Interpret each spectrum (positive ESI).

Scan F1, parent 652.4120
m=87.0432 h=3 "C4H7O2+", m=89.0594 h=22 "C4H9O2+", m=90.0651 h=3, m=133.0863 h=20 "C6H13O3+", m=134.0920 h=3, m=151.0398 h=2, m=177.1144 h=10 "C11H15NO+•", m=181.0472 h=2, m=221.1353 h=3, m=283.1526 h=2 "C15H23O5+", m=285.1272 h=2 "C21H17O+", m=307.1532 h=2 "C17H23O5+", m=319.1086 h=2, m=351.1839 h=2, m=353.2133 h=3, m=367.2108 h=5, m=393.1885 h=8, m=394.2028 h=2, m=635.3815 h=38 "C28H59O15+ loss of NH3", m=636.3884 h=12, m=637.3881 h=5, m=652.4121 h=100 "C28H62NO15+ (precursor)"
-> Composition C28H62NO15+; not identified further. Likely class: Organooxygen compounds. Observed at 172 s.

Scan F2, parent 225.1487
m=98.9734 h=7, m=99.0442 h=14 "C5H7O2+", m=99.0824 h=5, m=111.0818 h=6, m=137.0973 h=16, m=138.1010 h=13, m=141.0889 h=5, m=149.0943 h=18, m=155.1015 h=6, m=165.0916 h=9 "C10H13O2+ loss of C3H8O", m=165.1258 h=12, m=167.1053 h=10, m=177.0165 h=6, m=179.1084 h=5, m=189.1297 h=11, m=192.0751 h=5, m=207.1384 h=100 "C13H19O2+ loss of H2O", m=208.1404 h=17, m=209.1540 h=11, m=211.0667 h=5, m=214.0883 h=6, m=225.1492 h=34 "C13H21O3+ (precursor)"
-> Composition C13H21O3+; not identified further. Observed at 175 s.
Structure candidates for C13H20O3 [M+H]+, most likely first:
- 13% Annuionone A, CC(=O)CCC1C2(C)COC1(C)CC(=O)C2
- 3% 3-(2-propylhex-1-enyl)oxolane-2,5-dione, CCCCC(=CC1CC(=O)OC1=O)CCC
- 84% none of these

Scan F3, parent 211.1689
m=83.0494 h=11 "C5H7O+", m=83.0841 h=9, m=95.0862 h=34 "C7H11+", m=107.0860 h=12 "C8H11+", m=109.0649 h=17 "C7H9O+", m=109.1017 h=100 "C8H13+", m=111.0810 h=12 "C7H11O+", m=119.0876 h=10, m=123.0800 h=29 "C8H11O+ loss of C5H12O", m=123.1169 h=17 "C9H15+ loss of C4H8O2", m=133.1004 h=42 "C10H13+ loss of C3H10O2", m=135.1165 h=74 "C10H15+ loss of C3H8O2", m=137.0964 h=36 "C9H13O+ loss of C4H10O", m=139.1165 h=16, m=149.1340 h=12, m=151.1111 h=15 "C10H15O+ loss of C3H8O", m=151.1464 h=31, m=167.0708 h=12, m=175.1493 h=48, m=193.1200 h=14, m=193.1579 h=58 "C13H21O+ loss of H2O", m=211.1680 h=66 "C13H23O2+ (precursor)"
-> Composition C13H23O2+; not identified further. Possibly formed in the source. Observed at 178 s.

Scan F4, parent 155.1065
m=85.0290 h=12 "C4H5O2+ loss of C5H10", m=93.0712 h=7, m=95.0853 h=44 "C7H11+ loss of C2H4O2", m=96.0881 h=2, m=99.0432 h=7 "C5H7O2+ loss of C4H8", m=99.0802 h=13 "C6H11O+ loss of C3H4O", m=101.0603 h=4 "C5H9O2+ loss of C4H6", m=109.1014 h=36 "C8H13+ loss of CH2O2", m=110.1042 h=3, m=111.0814 h=3, m=113.0605 h=6, m=113.0961 h=2 "C7H13O+ loss of C2H2O", m=119.0853 h=16 "C9H11+ loss of 2 H2O", m=127.1142 h=9, m=137.0954 h=27 "C9H13O+ loss of H2O", m=138.1005 h=2, m=155.1061 h=100 "C9H15O2+ (precursor)"
-> Composition C9H15O2+; not identified further. Observed at 203 s.

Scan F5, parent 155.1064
m=85.0290 h=18 "C4H5O2+ loss of C5H10", m=91.0543 h=3 "C7H7+ loss of C2H8O2", m=93.0693 h=8 "C7H9+ loss of C2H6O2", m=95.0489 h=10 "C6H7O+ loss of C3H8O", m=95.0859 h=75 "C7H11+ loss of C2H4O2", m=99.0479 h=9, m=99.0820 h=8, m=101.0582 h=11, m=109.1014 h=29 "C8H13+ loss of CH2O2", m=113.0595 h=12 "C6H9O2+ loss of C3H6", m=113.0958 h=4 "C7H13O+ loss of C2H2O", m=119.0845 h=17 "C9H11+ loss of 2 H2O", m=127.1105 h=14, m=137.0937 h=32, m=155.1068 h=100 "C9H15O2+ (precursor)"
-> Ion C9H15O2+, likely [M+H]+ of C9H14O2; structure open. Observed at 204 s.
Structure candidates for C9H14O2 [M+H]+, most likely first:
- 14% 5-pent-1-enyloxolan-2-one, CCCC=CC1CCC(=O)O1
- 4% 5-(3-methylbut-1-enyl)oxolan-2-one, CC(C)C=CC1CCC(=O)O1
- 82% none of these

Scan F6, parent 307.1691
m=107.0491 h=37 "C7H7O+", m=107.0877 h=5, m=108.0533 h=5, m=131.0485 h=48 "C9H7O+", m=132.0522 h=7, m=133.0629 h=11, m=146.0710 h=4, m=147.0799 h=13 "C10H11O+", m=157.0626 h=9, m=159.0791 h=16, m=173.0946 h=26, m=187.1109 h=23 "C13H15O+", m=188.1080 h=5, m=189.1366 h=4, m=213.1270 h=13 "C15H17O+ loss of C6H6O", m=263.1652 h=4, m=273.1830 h=6, m=289.1492 h=4, m=291.2008 h=8, m=305.1337 h=10, m=305.1629 h=5, m=307.1688 h=100 "C21H23O2+ (precursor)"
-> Composition C21H23O2+; not identified further. Possibly formed in the source. Observed at 207 s.

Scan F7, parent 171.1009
m=79.0548 h=4 "C6H7+ loss of C3H8O3", m=81.0699 h=8 "C6H9+ loss of C3H6O3", m=83.0497 h=6 "C5H7O+ loss of C4H8O2", m=83.0854 h=4 "C6H11+ loss of C3H4O3", m=85.0640 h=6 "C5H9O+ loss of C4H6O2", m=93.0357 h=5, m=93.0679 h=7, m=97.0287 h=3 "C5H5O2+ loss of C4H10O", m=99.0073 h=2 "C4H3O3+ loss of C5H12", m=99.0442 h=30 "C5H7O2+ loss of C4H8O", m=101.0232 h=30 "C4H5O3+ loss of C5H10", m=107.0860 h=30 "C8H11+ loss of CH2O2 + H2O", m=108.0872 h=1, m=111.0430 h=25 "C6H7O2+ loss of C3H8O", m=115.0393 h=10 "C5H7O3+ loss of C4H8", m=117.0663 h=2, m=125.0949 h=11, m=129.0520 h=4, m=135.0797 h=8 "C9H11O+ loss of 2 H2O", m=153.0917 h=4, m=169.0665 h=2, m=171.1018 h=100 "C9H15O3+ (precursor)"
-> Ion C9H15O3+, likely [M+H]+ of C9H14O3; structure open. Observed at 231 s.

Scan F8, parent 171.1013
m=79.0543 h=3 "C6H7+ loss of C3H8O3", m=81.0704 h=6 "C6H9+ loss of C3H6O3", m=85.0295 h=2, m=85.0651 h=12 "C5H9O+ loss of C4H6O2", m=93.0724 h=9, m=95.0478 h=2, m=97.0979 h=3, m=99.0443 h=47 "C5H7O2+ loss of C4H8O", m=101.0225 h=32 "C4H5O3+ loss of C5H10", m=107.0848 h=31 "C8H11+ loss of CH2O2 + H2O", m=109.0986 h=4, m=111.0440 h=37 "C6H7O2+ loss of C3H8O", m=111.0827 h=3, m=113.0622 h=3, m=115.0379 h=5 "C5H7O3+ loss of C4H8", m=117.0686 h=4, m=119.0319 h=2, m=125.0965 h=16 "C8H13O+ loss of CH2O2", m=129.0542 h=3 "C6H9O3+ loss of C3H6", m=135.0795 h=13 "C9H11O+ loss of 2 H2O", m=153.0909 h=7 "C9H13O2+ loss of H2O", m=171.1007 h=100 "C9H15O3+ (precursor)"
-> Composition C9H15O3+; not identified further. Observed at 232 s.

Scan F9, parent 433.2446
m=97.1029 h=4, m=125.0964 h=19 "C8H13O+", m=126.1003 h=5, m=171.1007 h=9 "C9H15O3+", m=189.1122 h=21 "C9H17O4+", m=227.1284 h=72 "C12H19O4+", m=228.1332 h=5, m=245.1376 h=100 "C12H21O5+", m=246.1397 h=10, m=247.1401 h=5, m=397.2237 h=21, m=415.2325 h=41 "C21H35O8+ loss of H2O", m=416.2368 h=7
-> Best ion formula, uncertain: C21H37O9+. Observed at 247 s.

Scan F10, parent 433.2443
m=97.1022 h=7, m=125.0948 h=22, m=126.0973 h=6, m=153.0902 h=5 "C9H13O2+", m=171.1010 h=10 "C9H15O3+", m=189.1114 h=14 "C9H17O4+", m=227.1281 h=57 "C12H19O4+", m=228.1353 h=9, m=245.1376 h=100 "C12H21O5+", m=246.1424 h=7, m=317.1659 h=4, m=375.2150 h=5, m=397.2213 h=12 "C21H33O7+ loss of 2 H2O", m=415.2321 h=38 "C21H35O8+ loss of H2O", m=416.2366 h=5, m=431.2102 h=8, m=431.2403 h=8
-> Best ion formula, uncertain: C21H37O9+. Observed at 249 s.

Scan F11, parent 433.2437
m=97.1006 h=5 "C7H13+", m=125.0965 h=20 "C8H13O+", m=171.1001 h=9, m=189.1127 h=16 "C9H17O4+", m=227.1274 h=82 "C12H19O4+", m=228.1308 h=14, m=245.1376 h=61 "C12H21O5+", m=246.1402 h=10, m=397.2224 h=31 "C21H33O7+ loss of 2 H2O", m=415.2330 h=100 "C21H35O8+ loss of H2O", m=416.2360 h=22, m=431.2340 h=4
-> Best ion formula, uncertain: C21H37O9+. Observed at 251 s.

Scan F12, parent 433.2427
m=97.1013 h=6 "C7H13+", m=125.0960 h=19 "C8H13O+", m=171.1017 h=11 "C9H15O3+", m=189.1122 h=19 "C9H17O4+", m=227.1279 h=86 "C12H19O4+", m=228.1309 h=9, m=245.1376 h=68 "C12H21O5+", m=246.1426 h=8, m=397.2212 h=29 "C21H33O7+ loss of 2 H2O", m=398.2269 h=6, m=415.2321 h=100 "C21H35O8+ loss of H2O", m=416.2344 h=22, m=417.2391 h=4
-> Best ion formula, uncertain: C21H37O9+. Observed at 252 s.

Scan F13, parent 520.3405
m=86.0965 h=8 "C5H12N+", m=99.0834 h=7, m=104.1063 h=18 "C5H14NO+", m=121.0435 h=6, m=156.0778 h=19 "C4H15NO3P+", m=161.1283 h=6, m=177.1162 h=7, m=184.0060 h=6, m=184.0721 h=82 "C5H15NO4P+", m=211.1369 h=7, m=215.1386 h=6, m=263.2324 h=8, m=265.1169 h=6, m=268.1386 h=7, m=337.2753 h=13 "C24H35N+•", m=416.1967 h=7, m=433.2614 h=9, m=481.3834 h=7, m=502.7670 h=6, m=517.3365 h=22, m=517.4013 h=7, m=520.3394 h=100 "C26H51NO7P+ (precursor)"
-> LPC 18:2, C26H50NO7P, [M+H]+; lysophosphatidylcholine by its class-specific fragments. The chain is known only by its carbons and double bonds. Observed at 347 s.

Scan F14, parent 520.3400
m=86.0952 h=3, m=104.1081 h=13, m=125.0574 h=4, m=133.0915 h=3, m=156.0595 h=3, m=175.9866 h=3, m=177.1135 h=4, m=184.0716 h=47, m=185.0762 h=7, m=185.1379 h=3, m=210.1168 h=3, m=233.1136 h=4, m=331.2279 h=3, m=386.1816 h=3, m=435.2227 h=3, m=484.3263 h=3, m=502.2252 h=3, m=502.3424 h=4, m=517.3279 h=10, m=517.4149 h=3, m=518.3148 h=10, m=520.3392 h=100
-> Fragments are those of a lysophosphatidylcholine. Mass fits LPC 18:2, C26H50NO7P, as [M+H]+. Double-bond position and branching are not determined. Observed at 348 s.

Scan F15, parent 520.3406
m=94.0743 h=2, m=104.1079 h=20, m=124.9989 h=4 "C2H6O4P+", m=125.0891 h=3, m=133.0889 h=3, m=149.0936 h=3, m=156.0772 h=6 "C4H15NO3P+", m=184.0723 h=32 "C5H15NO4P+", m=185.0756 h=4, m=267.1609 h=2, m=337.2715 h=3, m=428.2780 h=3 "C19H43NO7P+ loss of C7H8", m=449.1628 h=2, m=501.3487 h=3, m=502.3272 h=7 "C26H49NO6P+ loss of H2O", m=503.3561 h=3, m=505.2829 h=2, m=517.3379 h=9, m=517.3796 h=3, m=518.3116 h=8, m=518.3669 h=4, m=520.3398 h=100 "C26H51NO7P+ (precursor)"
-> Fragments are those of a lysophosphatidylcholine. Mass fits LPC 18:2, C26H50NO7P, as [M+H]+. The chain is known only by its carbons and double bonds. Observed at 349 s.

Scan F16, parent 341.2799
m=114.0543 h=34 "C5H8NO2+", m=131.0812 h=100 "C5H11N2O2+", m=132.0856 h=7, m=341.2799 h=59 "C19H37N2O3+ (precursor)"
-> Ion C19H37N2O3+, likely [M+H]+ of C19H36N2O3; structure open. Observed at 362 s.
Structure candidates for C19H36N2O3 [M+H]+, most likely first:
- 16% CCCCCCCCCCCCCC(=O)NCCN1CCOC1=O (in silico)
- 84% none of these

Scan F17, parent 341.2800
m=114.0551 h=31 "C5H8NO2+", m=131.0809 h=100 "C5H11N2O2+", m=132.0850 h=4, m=341.2794 h=67 "C19H37N2O3+ (precursor)"
-> Ion C19H37N2O3+, likely [M+H]+ of C19H36N2O3; structure open. Observed at 363 s.
Structure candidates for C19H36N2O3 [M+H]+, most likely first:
- 16% CCCCCCCCCCCCCC(=O)NCCN1CCOC1=O (in silico)
- 84% none of these

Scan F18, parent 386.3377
m=113.0729 h=6, m=114.0539 h=9 "C5H8NO2+", m=131.0817 h=52 "C5H11N2O2+", m=148.1093 h=4, m=282.2784 h=80 "C18H36NO+", m=283.2816 h=11, m=326.3051 h=9 "C20H40NO2+ loss of CH4N2O", m=343.3311 h=100 "C20H43N2O2+ loss of HNCO", m=344.3350 h=18, m=345.3384 h=4, m=369.3113 h=15 "C21H41N2O3+ loss of NH3", m=370.3110 h=6, m=386.3380 h=88 "C21H44N3O3+ (precursor)"
-> Ion C21H44N3O3+, likely [M+H]+ of C21H43N3O3; structure open. Observed at 370 s.
Structure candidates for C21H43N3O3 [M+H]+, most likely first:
- 21% CCCCCCCCCCCCCCCC(=O)NCCN(CCO)C(N)=O (in silico)
- 79% none of these

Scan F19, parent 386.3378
m=113.0726 h=8, m=114.0531 h=8, m=131.0810 h=33 "C5H11N2O2+", m=282.2788 h=100 "C18H36NO+", m=283.2828 h=24, m=326.3067 h=12, m=327.3147 h=4, m=343.3317 h=54 "C20H43N2O2+ loss of HNCO", m=344.3367 h=8, m=368.3281 h=5 "C21H42N3O2+ loss of H2O", m=369.3095 h=10 "C21H41N2O3+ loss of NH3", m=386.3375 h=51 "C21H44N3O3+ (precursor)"
-> Ion C21H44N3O3+, likely [M+H]+ of C21H43N3O3; structure open. Observed at 371 s.
Structure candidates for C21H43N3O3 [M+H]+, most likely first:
- 21% CCCCCCCCCCCCCCCC(=O)NCCN(CCO)C(N)=O (in silico)
- 79% none of these

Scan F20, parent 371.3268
m=115.0867 h=100 "C5H11N2O+", m=116.0711 h=23 "C5H10NO2+", m=133.0975 h=14 "C5H13N2O2+", m=282.2794 h=51 "C18H36NO+ loss of C3H7NO2", m=283.2637 h=71 "C18H35O2+ loss of C3H8N2O", m=284.2663 h=11, m=310.3090 h=18 "C20H40NO+ loss of CH3NO2", m=326.3073 h=6, m=343.3323 h=30 "C20H43N2O2+ loss of CO", m=344.3307 h=6, m=353.3154 h=32 "C21H41N2O2+ loss of H2O", m=354.3226 h=9, m=371.3277 h=60 "C21H43N2O3+ (precursor)"
-> Composition C21H43N2O3+; not identified further. Observed at 375 s.

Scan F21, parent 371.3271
m=115.0863 h=100 "C5H11N2O+", m=116.0707 h=24 "C5H10NO2+", m=133.0966 h=22 "C5H13N2O2+", m=282.2796 h=74 "C18H36NO+ loss of C3H7NO2", m=283.2637 h=46 "C18H35O2+ loss of C3H8N2O", m=284.2669 h=7, m=310.3106 h=14 "C20H40NO+ loss of CH3NO2", m=311.3142 h=4, m=326.3072 h=8, m=343.3320 h=33 "C20H43N2O2+ loss of CO", m=344.3370 h=11, m=353.3159 h=39 "C21H41N2O2+ loss of H2O", m=354.3237 h=10, m=371.3276 h=77 "C21H43N2O3+ (precursor)"
-> Composition C21H43N2O3+; not identified further. Observed at 376 s.

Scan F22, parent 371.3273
m=115.0866 h=100 "C5H11N2O+", m=116.0706 h=22 "C5H10NO2+", m=133.0973 h=17 "C5H13N2O2+", m=282.2795 h=54 "C18H36NO+ loss of C3H7NO2", m=283.2638 h=36 "C18H35O2+ loss of C3H8N2O", m=284.2694 h=6, m=310.3119 h=10, m=326.3055 h=6 "C20H40NO2+ loss of CH3NO", m=343.3322 h=36 "C20H43N2O2+ loss of CO", m=344.3322 h=7, m=353.3159 h=35 "C21H41N2O2+ loss of H2O", m=354.3213 h=7, m=371.3269 h=69 "C21H43N2O3+ (precursor)"
-> Composition C21H43N2O3+; not identified further. Observed at 377 s.

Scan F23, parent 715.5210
m=85.1012 h=8 "C6H13+", m=87.0447 h=6 "C4H7O2+", m=89.0602 h=46 "C4H9O2+", m=113.1325 h=5 "C8H17+", m=117.0925 h=10, m=133.0855 h=59 "C6H13O3+", m=169.1967 h=6, m=175.0960 h=6 "C8H15O4+", m=177.1112 h=46 "C8H17O4+", m=178.1132 h=6, m=213.2211 h=8 "C14H29O+", m=221.1379 h=18 "C10H21O5+", m=257.2474 h=26 "C16H33O2+", m=258.2533 h=6, m=265.1632 h=9 "C12H25O6+", m=301.2733 h=20 "C18H37O3+", m=302.2776 h=5, m=309.1913 h=7 "C14H29O7+", m=345.2988 h=4 "C20H41O4+", m=353.2160 h=5 "C16H33O8+", m=547.3349 h=12, m=715.5208 h=100 "C36H75O13+ (precursor)"
-> Ion C36H75O13+, likely [M+H]+ of C36H74O13; structure open. Likely class: Organooxygen compounds. Observed at 382 s.
Structure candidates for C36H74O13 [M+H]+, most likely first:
- 30% CCCCCCCCCCCCOCCOCCOCCOCCOCCOCCOCCOCCOCCOCCOCCOCCO
- 70% none of these

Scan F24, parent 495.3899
m=85.1013 h=17 "C6H13+", m=89.0598 h=92 "C4H9O2+", m=90.0647 h=5, m=99.1179 h=13, m=113.1320 h=8 "C8H17+", m=117.0914 h=7 "C6H13O2+", m=127.1483 h=5 "C9H19+", m=133.0854 h=100 "C6H13O3+", m=134.0885 h=5, m=169.1944 h=15 "C12H25+", m=177.1115 h=61 "C8H17O4+", m=213.2220 h=17, m=221.1383 h=16 "C10H21O5+", m=239.1481 h=6 "C10H23O6+", m=257.2479 h=29 "C16H33O2+", m=265.1644 h=6 "C12H25O6+", m=283.1750 h=8 "C12H27O7+", m=301.2738 h=18, m=327.2010 h=39 "C14H31O8+", m=328.2041 h=8, m=451.3634 h=5, m=495.3897 h=77 "C26H55O8+ (precursor)"
-> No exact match. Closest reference: Laureth-5, CCCCCCCCCCCCOCCOCCOCCOCCOCCO ([M+H]+ 407.3367), shifted by +88.0524 (+C4H8O2). (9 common, 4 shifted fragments) Formula C26H54O8, [M+H]+. The scaffold is a hypothesis. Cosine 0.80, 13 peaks. Observed at 385 s.

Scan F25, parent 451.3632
m=85.1018 h=18 "C6H13+", m=89.0599 h=96, m=97.1012 h=4 "C7H13+", m=99.1174 h=9 "C7H15+", m=113.1326 h=7 "C8H17+", m=117.0907 h=6 "C6H13O2+", m=127.1475 h=5 "C9H19+", m=133.0854 h=97, m=169.1950 h=16 "C12H25+", m=177.1118 h=50, m=178.1161 h=5, m=195.1236 h=5, m=213.2212 h=13 "C14H29O+", m=221.1383 h=8, m=239.1478 h=7 "C10H23O6+", m=257.2472 h=27, m=283.1754 h=52 "C12H27O7+", m=284.1786 h=4, m=301.2752 h=10, m=363.3109 h=5, m=407.3388 h=6, m=451.3638 h=100 "C24H51O7+ (precursor)"
-> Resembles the [M+H]+ spectrum of Laureth-5 (CCCCCCCCCCCCOCCOCCOCCOCCOCCO, m/z 407.3367); the precursor differs by +C2H4O. 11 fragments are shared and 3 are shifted. Formula C24H50O7, [M+H]+. The formula is firmer than the structure. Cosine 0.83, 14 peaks. Observed at 386 s.
